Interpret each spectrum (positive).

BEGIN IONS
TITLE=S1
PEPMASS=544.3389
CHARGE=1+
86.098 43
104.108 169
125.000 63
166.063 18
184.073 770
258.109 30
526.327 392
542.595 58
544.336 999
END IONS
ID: Level 3: LPC 20:4 | C28H50NO7P | [M+H]+. Double-bond position and branching are not determined. RT 1.2 min.
Annotated peaks: 544.336 C28H51NO7P+ precursor; 526.327 C28H49NO6P+; 184.073 C5H15NO4P+; 125.000 C2H6O4P+; 104.108 C5H14NO+

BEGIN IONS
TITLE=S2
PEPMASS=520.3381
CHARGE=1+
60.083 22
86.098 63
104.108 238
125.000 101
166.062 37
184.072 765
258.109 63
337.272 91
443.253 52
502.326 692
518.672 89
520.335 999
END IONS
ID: LPC 18:2, C26H50NO7P, [M+H]+; lysophosphatidylcholine by its class-specific fragments. RT 1.3 min.
Annotated peaks: 520.335 C26H51NO7P+ precursor; 502.326 C26H49NO6P+; 443.253 C23H40O6P+; 337.272 C21H37O3+; 258.109 C8H21NO6P+; 184.072 C5H15NO4P+; 166.062 C5H13NO3P+; 125.000 C2H6O4P+; 104.108 C5H14NO+; 86.098 C5H12N+

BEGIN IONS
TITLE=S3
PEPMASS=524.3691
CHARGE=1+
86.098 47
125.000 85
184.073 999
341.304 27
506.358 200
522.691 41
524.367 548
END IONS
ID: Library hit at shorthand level: LPC 18:0 | C26H54NO7P | [M+H]+. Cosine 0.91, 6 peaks. RT 2.2 min.
Annotated peaks: 524.367 C26H55NO7P+ precursor; 506.358 C26H53NO6P+; 341.304 C21H41O3+; 184.073 C5H15NO4P+; 125.000 C2H6O4P+

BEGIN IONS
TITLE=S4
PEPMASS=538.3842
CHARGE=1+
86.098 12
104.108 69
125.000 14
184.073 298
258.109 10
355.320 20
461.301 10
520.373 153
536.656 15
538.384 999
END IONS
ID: lysophosphatidylcholine; LPC 19:0; C27H56NO7P; [M+H]+. RT 2.9 min.
Annotated peaks: 538.384 C27H57NO7P+ precursor; 520.373 C27H55NO6P+; 355.320 C22H43O3+; 184.073 C5H15NO4P+; 125.000 C2H6O4P+; 104.108 C5H14NO+

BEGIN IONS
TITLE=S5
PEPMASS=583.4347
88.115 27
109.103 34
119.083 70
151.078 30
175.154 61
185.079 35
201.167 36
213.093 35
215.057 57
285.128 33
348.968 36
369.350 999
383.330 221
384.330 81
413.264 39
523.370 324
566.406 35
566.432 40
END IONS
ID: No confident match or formula. RT 4.0 min.

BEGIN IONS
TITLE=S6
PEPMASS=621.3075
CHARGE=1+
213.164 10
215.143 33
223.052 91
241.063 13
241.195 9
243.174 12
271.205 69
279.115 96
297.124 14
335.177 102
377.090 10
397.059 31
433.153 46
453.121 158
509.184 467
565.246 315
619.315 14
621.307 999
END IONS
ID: C33H51O7P2+; most likely C33H50O7P2 as [M+H]+. No structure assigned. Likely class: Benzene and substituted derivatives. Confidence 0.95. RT 4.7 min.
Annotated peaks: 621.307 C33H51O7P2+ precursor; 565.246 C29H43O7P2+; 509.184 C25H35O7P2+; 453.121 C21H27O7P2+; 433.153 C19H31O7P2+; 397.059 C17H19O7P2+; 271.205 C19H27O+; 223.052 C11H12O3P+; 215.143 C15H19O+
Structure candidates for C33H50O7P2 [M+H]+, most likely first: CC(C)(C)c1ccc(OP2OCC3(CO2)COP(=O)(Oc2ccc(C(C)(C)C)cc2C(C)(C)C)OC3)c(C(C)(C)C)c1: 30%; CC(C)(C)c1ccc(OP2(=O)OCC3(CO2)COP(=O)(c2ccc(C(C)(C)C)cc2C(C)(C)C)OC3)c(C(C)(C)C)c1 (in silico): 4%; not listed: 66%

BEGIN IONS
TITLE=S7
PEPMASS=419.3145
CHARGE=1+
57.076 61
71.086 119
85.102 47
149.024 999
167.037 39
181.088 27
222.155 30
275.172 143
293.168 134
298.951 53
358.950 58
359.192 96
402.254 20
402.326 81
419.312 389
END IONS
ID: Ion formula C26H43O4+; adduct and structure open. Confidence 0.97. RT 5.1 min.
Annotated peaks: 419.312 C26H43O4+ precursor; 149.024 C8H5O3+; 85.102 C6H13+; 71.086 C5H11+
Structure candidates for C26H42O4 [M+H]+, most likely first: 2-(15-methylheptadecoxycarbonyl)benzoic acid, CCC(C)CCCCCCCCCCCCCCOC(=O)c1ccccc1C(=O)O: 10%; bis(2,4-dimethylheptyl) benzene-1,2-dicarboxylate, CCCC(C)CC(C)COC(=O)c1ccccc1C(=O)OCC(C)CC(C)CCC: 6%; Diisononyl phthalate, CC(C)CCCCCCOC(=O)c1ccccc1C(=O)OCCCCCCC(C)C: 4%; not listed: 80%

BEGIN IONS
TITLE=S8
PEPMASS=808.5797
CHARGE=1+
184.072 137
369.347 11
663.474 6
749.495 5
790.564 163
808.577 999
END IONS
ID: Level 3: PC 38:5 | C46H82NO8P | [M+H]+. Sum composition; the individual chains are not resolved. RT 5.3 min.
Annotated peaks: 808.577 C46H83NO8P+ precursor; 184.072 C5H15NO4P+

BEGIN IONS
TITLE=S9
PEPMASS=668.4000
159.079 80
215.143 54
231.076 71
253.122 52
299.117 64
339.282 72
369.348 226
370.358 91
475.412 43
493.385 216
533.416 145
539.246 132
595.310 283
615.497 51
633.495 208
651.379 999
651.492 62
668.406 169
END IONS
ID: No annotation. RT 5.5 min.

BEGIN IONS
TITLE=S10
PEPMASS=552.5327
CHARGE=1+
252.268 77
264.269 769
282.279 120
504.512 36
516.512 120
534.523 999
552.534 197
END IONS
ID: Head-group and chain ions give ceramide: Cer 18:1;O2/17:0, C35H69NO3, [M+H]+. Double-bond positions are not determined. RT 7.3 min.
Annotated peaks: 552.534 C35H70NO3+ precursor; 534.523 C35H68NO2+; 516.512 C35H66NO+; 282.279 C18H36NO+; 264.269 C18H34N+; 252.268 C17H34N+

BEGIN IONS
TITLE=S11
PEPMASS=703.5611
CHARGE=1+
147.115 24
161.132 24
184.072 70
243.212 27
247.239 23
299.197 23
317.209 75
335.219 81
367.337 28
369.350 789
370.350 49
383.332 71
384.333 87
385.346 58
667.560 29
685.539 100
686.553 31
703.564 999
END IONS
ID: Ion formula C47H75O4+; adduct and structure open. Confidence 0.93. RT 7.5 min.
Annotated peaks: 703.564 C47H75O4+ precursor; 385.346 C27H45O+; 383.332 C27H43O+; 369.350 C27H45+; 317.209 C20H29O3+

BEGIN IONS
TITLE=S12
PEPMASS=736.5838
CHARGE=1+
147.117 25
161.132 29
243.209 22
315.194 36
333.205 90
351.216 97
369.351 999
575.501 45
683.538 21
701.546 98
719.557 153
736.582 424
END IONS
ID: C47H78NO5+; most likely C47H74O5 as [M+NH4]+. No structure assigned. Likely class: Steroids and steroid derivatives. Confidence 0.94. RT 7.6 min.
Annotated peaks: 736.582 C47H78NO5+ precursor; 719.557 C47H75O5+; 701.546 C47H73O4+; 575.501 C37H67O4+; 369.351 C27H45+; 351.216 C20H31O5+; 333.205 C20H29O4+

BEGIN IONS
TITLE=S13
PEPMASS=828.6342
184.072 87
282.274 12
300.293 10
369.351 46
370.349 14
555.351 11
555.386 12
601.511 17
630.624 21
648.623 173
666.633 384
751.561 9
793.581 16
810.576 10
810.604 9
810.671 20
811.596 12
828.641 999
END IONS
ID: No confident match or formula. RT 7.7 min.

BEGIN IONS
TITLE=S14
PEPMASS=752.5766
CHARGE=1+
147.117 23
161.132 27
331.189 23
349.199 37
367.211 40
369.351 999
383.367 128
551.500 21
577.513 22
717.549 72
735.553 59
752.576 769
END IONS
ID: C47H78NO6+; most likely C47H74O6 as [M+NH4]+. No structure assigned. Likely class: Steroids and steroid derivatives. Confidence 0.95. RT 7.7 min.
Annotated peaks: 752.576 C47H78NO6+ precursor; 735.553 C47H75O6+; 717.549 C47H73O5+; 383.367 C28H47+; 369.351 C27H45+; 367.211 C20H31O6+

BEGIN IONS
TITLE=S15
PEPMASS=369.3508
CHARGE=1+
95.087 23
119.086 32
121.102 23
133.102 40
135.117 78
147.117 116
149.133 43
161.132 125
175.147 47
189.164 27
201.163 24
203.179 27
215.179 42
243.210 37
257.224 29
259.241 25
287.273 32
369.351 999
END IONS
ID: Ion formula C27H45+; adduct and structure open. Likely class: Steroids and steroid derivatives. Possibly formed in the source. Confidence 1.00. RT 8.0 min.
Annotated peaks: 369.351 C27H45+ precursor; 287.273 C21H35+; 259.241 C19H31+; 243.210 C18H27+; 215.179 C16H23+; 203.179 C15H23+; 201.163 C15H21+; 189.164 C14H21+; 175.147 C13H19+; 161.132 C12H17+; 149.133 C11H17+; 147.117 C11H15+; 135.117 C10H15+; 133.102 C10H13+; 121.102 C9H13+; 119.086 C9H11+

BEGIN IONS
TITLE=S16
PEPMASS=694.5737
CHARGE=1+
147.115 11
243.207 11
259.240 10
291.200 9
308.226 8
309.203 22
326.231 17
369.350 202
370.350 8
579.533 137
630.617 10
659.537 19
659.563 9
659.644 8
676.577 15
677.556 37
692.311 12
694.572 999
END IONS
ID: C45H76NO4+; most likely C45H72O4 as [M+NH4]+. No structure assigned. Confidence 0.90. RT 8.2 min.
Annotated peaks: 694.572 C45H76NO4+ precursor; 677.556 C45H73O4+; 659.537 C45H71O3+; 579.533 C37H71O4+; 370.350 C26H44N+; 369.350 C27H45+; 326.231 C18H32NO4+; 259.240 C19H31+

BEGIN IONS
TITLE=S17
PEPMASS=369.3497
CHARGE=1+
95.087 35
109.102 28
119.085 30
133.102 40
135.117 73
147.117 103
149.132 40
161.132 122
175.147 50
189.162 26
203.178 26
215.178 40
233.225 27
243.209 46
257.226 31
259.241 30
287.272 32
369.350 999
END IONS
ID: Ion formula C27H45+; adduct and structure open. Likely class: Steroids and steroid derivatives. Possibly formed in the source. Confidence 1.00. RT 8.5 min.
Annotated peaks: 369.350 C27H45+ precursor; 287.272 C21H35+; 259.241 C19H31+; 257.226 C19H29+; 243.209 C18H27+; 233.225 C17H29+; 215.178 C16H23+; 189.162 C14H21+; 175.147 C13H19+; 161.132 C12H17+; 149.132 C11H17+; 147.117 C11H15+; 135.117 C10H15+; 133.102 C10H13+; 119.085 C9H11+; 109.102 C8H13+; 95.087 C7H11+

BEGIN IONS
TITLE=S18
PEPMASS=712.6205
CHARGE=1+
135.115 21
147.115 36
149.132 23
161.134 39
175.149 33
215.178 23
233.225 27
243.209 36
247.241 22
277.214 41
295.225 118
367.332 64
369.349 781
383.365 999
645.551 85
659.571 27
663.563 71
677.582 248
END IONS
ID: Tentative composition C46H82NO4+. Confidence 0.65. RT 8.8 min.
Annotated peaks: 677.582 C46H77O3+; 383.365 C28H47+; 369.349 C27H45+; 295.225 C18H31O3+; 277.214 C18H29O2+
Structure candidates for C46H78O4 [M+NH4]+, most likely first: CCCCCCCCC=CCCCCCCCC(=O)OC(=O)OC1CCC2(C)C(=CCC3C2CCC2(C)C(C(C)CCCC(C)C)CCC32)C1: 26%; CCCCCC=CC=CC(CCCCCCCC(=O)OC1CCC2(C)C(=CCC3C2CCC2(C)C(C(C)CCC(C)C(C)C)CCC32)C1)OO (in silico): 4%; not listed: 70%

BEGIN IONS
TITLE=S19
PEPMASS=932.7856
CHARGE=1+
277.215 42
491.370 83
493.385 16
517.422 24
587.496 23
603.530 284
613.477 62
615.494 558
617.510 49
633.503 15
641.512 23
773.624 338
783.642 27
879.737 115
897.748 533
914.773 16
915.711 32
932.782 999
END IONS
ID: Level 3: C57H102O8 | [M+NH4]+ | TG 54:4;O2 or isomer. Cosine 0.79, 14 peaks. RT 8.8 min.
Annotated peaks: 932.782 C57H106NO8+ precursor; 615.494 C39H67O5+; 603.530 C39H71O4+; 277.215 C18H29O2+

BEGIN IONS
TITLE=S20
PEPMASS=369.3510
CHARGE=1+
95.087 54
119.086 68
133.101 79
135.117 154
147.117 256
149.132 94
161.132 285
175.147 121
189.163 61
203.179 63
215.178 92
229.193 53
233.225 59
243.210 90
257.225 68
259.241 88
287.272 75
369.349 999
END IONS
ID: Ion formula C27H45+; adduct and structure open. Confidence 1.00. RT 9.2 min.
Annotated peaks: 369.349 C27H45+ precursor; 287.272 C21H35+; 259.241 C19H31+; 257.225 C19H29+; 243.210 C18H27+; 233.225 C17H29+; 229.193 C17H25+; 215.178 C16H23+; 203.179 C15H23+; 189.163 C14H21+; 175.147 C13H19+; 161.132 C12H17+; 149.132 C11H17+; 147.117 C11H15+; 135.117 C10H15+; 133.101 C10H13+; 119.086 C9H11+; 95.087 C7H11+

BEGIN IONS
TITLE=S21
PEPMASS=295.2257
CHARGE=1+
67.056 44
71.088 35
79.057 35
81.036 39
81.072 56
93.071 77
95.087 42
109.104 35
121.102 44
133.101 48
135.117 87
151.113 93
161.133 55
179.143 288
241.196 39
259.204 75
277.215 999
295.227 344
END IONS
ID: Ion formula C18H31O3+; adduct and structure open. Confidence 1.00. RT 9.5 min.
Annotated peaks: 295.227 C18H31O3+ precursor; 277.215 C18H29O2+; 259.204 C18H27O+; 179.143 C12H19O+; 161.133 C12H17+; 151.113 C10H15O+; 135.117 C10H15+; 133.101 C10H13+; 121.102 C9H13+; 93.071 C7H9+

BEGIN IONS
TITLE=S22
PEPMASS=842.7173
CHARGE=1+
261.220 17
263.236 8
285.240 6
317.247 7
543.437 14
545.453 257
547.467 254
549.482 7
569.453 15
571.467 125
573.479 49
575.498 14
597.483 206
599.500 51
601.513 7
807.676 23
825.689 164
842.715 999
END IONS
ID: Formula only (level 4): ion C53H96NO6+; adduct uncertain. RT 9.8 min.
Annotated peaks: 842.715 C53H96NO6+ precursor; 599.500 C39H67O4+; 569.453 C37H61O4+; 547.467 C35H63O4+; 545.453 C35H61O4+; 543.437 C35H59O4+; 261.220 C18H29O+

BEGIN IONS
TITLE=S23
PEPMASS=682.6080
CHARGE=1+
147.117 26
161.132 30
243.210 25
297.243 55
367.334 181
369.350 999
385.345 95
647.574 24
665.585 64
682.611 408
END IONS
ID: Lipid CE 18:2;O (C45H76O3, [M+NH4]+); chains and positions are not fixed. Confidence 0.94. RT 9.9 min.
Annotated peaks: 682.611 C45H80NO3+ precursor; 665.585 C45H77O3+; 385.345 C27H45O+; 369.350 C27H45+; 367.334 C27H43+; 297.243 C18H33O3+

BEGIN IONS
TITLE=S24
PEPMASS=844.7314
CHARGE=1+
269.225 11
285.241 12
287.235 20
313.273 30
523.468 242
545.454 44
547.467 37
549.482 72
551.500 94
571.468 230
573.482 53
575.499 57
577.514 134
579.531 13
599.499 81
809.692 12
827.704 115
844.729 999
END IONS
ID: Formula only (level 4): ion C53H98NO6+; adduct uncertain. RT 10.1 min.
Annotated peaks: 844.729 C53H98NO6+ precursor; 599.499 C39H67O4+; 579.531 C37H71O4+; 575.499 C37H67O4+; 571.468 C37H63O4+; 551.500 C35H67O4+; 545.454 C35H61O4+; 523.468 C33H63O4+; 313.273 C19H37O3+; 287.235 C20H31O+; 285.241 C17H33O3+; 269.225 C20H29+

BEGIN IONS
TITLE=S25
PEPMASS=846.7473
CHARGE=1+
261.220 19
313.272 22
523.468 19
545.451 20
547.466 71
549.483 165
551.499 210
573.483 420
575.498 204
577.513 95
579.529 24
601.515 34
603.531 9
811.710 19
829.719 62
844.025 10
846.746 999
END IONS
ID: Lipid: TG 50:3 (C53H96O6, [M+NH4]+). RT 10.3 min.
Annotated peaks: 846.746 C53H100NO6+ precursor; 601.515 C39H69O4+; 551.499 C35H67O4+; 523.468 C33H63O4+; 313.272 C19H37O3+; 261.220 C18H29O+

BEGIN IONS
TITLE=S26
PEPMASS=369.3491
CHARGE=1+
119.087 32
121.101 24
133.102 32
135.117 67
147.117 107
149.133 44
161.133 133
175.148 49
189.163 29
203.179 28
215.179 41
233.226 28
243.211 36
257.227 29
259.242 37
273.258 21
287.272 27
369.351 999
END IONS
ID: Ion formula C27H45+; adduct and structure open. Possibly formed in the source. Confidence 1.00. RT 10.7 min.
Annotated peaks: 369.351 C27H45+ precursor; 287.272 C21H35+; 273.258 C20H33+; 259.242 C19H31+; 257.227 C19H29+; 243.211 C18H27+; 233.226 C17H29+; 215.179 C16H23+; 203.179 C15H23+; 189.163 C14H21+; 175.148 C13H19+; 161.133 C12H17+; 149.133 C11H17+; 147.117 C11H15+; 135.117 C10H15+; 133.102 C10H13+; 121.101 C9H13+; 119.087 C9H11+

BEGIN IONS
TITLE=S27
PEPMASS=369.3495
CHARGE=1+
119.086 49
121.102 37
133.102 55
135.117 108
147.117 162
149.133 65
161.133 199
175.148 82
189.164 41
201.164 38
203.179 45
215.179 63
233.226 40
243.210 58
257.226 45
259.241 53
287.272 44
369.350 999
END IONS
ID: Ion formula C27H45+; adduct and structure open. Likely class: Steroids and steroid derivatives. Confidence 1.00. RT 11.0 min.
Annotated peaks: 369.350 C27H45+ precursor; 287.272 C21H35+; 259.241 C19H31+; 257.226 C19H29+; 243.210 C18H27+; 233.226 C17H29+; 215.179 C16H23+; 203.179 C15H23+; 201.164 C15H21+; 189.164 C14H21+; 175.148 C13H19+; 161.133 C12H17+; 149.133 C11H17+; 147.117 C11H15+; 135.117 C10H15+; 133.102 C10H13+; 121.102 C9H13+; 119.086 C9H11+

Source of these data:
Sample origin: Rattus norvegicus
Genotype: low capacity runner
Method: reversed phase LC-QTOF
Treatment: ad libitum feeding
Feeding state: Fed
Time: 52 weeks of diet
Material: plasma
Dataset: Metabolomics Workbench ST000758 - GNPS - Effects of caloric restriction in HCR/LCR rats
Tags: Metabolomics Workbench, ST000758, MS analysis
